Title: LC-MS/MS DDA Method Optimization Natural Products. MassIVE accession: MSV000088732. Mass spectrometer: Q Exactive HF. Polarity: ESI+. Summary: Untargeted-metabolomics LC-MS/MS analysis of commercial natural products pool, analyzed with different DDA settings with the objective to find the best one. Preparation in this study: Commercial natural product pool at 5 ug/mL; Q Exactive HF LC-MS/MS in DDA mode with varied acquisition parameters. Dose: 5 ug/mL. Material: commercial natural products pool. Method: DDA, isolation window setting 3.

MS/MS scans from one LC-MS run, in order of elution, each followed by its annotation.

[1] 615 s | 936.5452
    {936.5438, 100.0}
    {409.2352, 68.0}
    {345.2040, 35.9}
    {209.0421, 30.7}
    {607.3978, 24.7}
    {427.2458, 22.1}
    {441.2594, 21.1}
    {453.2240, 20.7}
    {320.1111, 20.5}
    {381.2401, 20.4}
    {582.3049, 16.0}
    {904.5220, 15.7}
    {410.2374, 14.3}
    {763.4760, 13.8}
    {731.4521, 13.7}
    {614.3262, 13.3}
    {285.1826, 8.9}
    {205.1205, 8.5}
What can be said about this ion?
Fragments: 409.2352 C24H34NaO4+, 345.2040 C19H30NaO4+. The ion is C51H79NNaO13+. Likely class: Peptidomimetics. Estimated probability 1.00.

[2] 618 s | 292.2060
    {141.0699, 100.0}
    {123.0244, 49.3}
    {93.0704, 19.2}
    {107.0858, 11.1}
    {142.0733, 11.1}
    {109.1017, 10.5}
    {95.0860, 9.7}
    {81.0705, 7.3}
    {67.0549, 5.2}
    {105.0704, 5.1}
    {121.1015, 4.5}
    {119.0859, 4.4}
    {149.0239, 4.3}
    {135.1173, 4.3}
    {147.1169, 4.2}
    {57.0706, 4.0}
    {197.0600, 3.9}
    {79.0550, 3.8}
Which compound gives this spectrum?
Main product ions: 141.0699 C11H9+, 109.1017 C8H13+, 107.0858 C8H11+, 93.0704 C7H9+. The ion is C21H26N+. Likely class: Naphthalenes. Estimated probability 0.99.

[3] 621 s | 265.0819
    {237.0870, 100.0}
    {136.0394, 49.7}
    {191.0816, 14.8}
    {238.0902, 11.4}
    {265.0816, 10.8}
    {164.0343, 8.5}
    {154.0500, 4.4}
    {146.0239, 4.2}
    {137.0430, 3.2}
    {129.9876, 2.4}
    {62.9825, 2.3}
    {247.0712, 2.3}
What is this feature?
Fragment formulas: 237.0870 C11H13N2O4+, 191.0816 C10H11N2O2+, 164.0343 C8H6NO3+, 154.0500 C7H8NO3+, 136.0394 C7H6NO2+. The ion is C12H13N2O5+. May be an in-source fragment. Estimated probability 0.99.

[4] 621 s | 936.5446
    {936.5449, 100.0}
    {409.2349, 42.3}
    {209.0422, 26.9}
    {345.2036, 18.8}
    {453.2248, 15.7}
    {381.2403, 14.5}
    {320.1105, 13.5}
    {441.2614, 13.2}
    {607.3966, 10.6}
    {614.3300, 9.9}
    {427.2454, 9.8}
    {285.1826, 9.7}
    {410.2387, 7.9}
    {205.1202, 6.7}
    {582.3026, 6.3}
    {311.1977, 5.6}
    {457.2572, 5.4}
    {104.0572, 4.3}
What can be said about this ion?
Peaks explained: 409.2349 C24H34NaO4+, 209.0422 C8H10NaO5+. The ion is C51H79NNaO13+. Likely class: Peptidomimetics. Estimated probability 1.00.

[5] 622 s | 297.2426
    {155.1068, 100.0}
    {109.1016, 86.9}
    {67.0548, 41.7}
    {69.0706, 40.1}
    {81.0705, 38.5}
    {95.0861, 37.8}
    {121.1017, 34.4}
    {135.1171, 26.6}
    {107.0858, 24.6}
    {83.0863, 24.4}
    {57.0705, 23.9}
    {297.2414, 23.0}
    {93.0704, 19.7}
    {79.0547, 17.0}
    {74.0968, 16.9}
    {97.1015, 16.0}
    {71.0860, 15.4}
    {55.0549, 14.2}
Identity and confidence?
Assigned ions: 155.1068 C9H15O2+, 109.1016 C8H13+, 67.0548 C5H7+. The ion is C18H33O3+. Estimated probability 1.00.
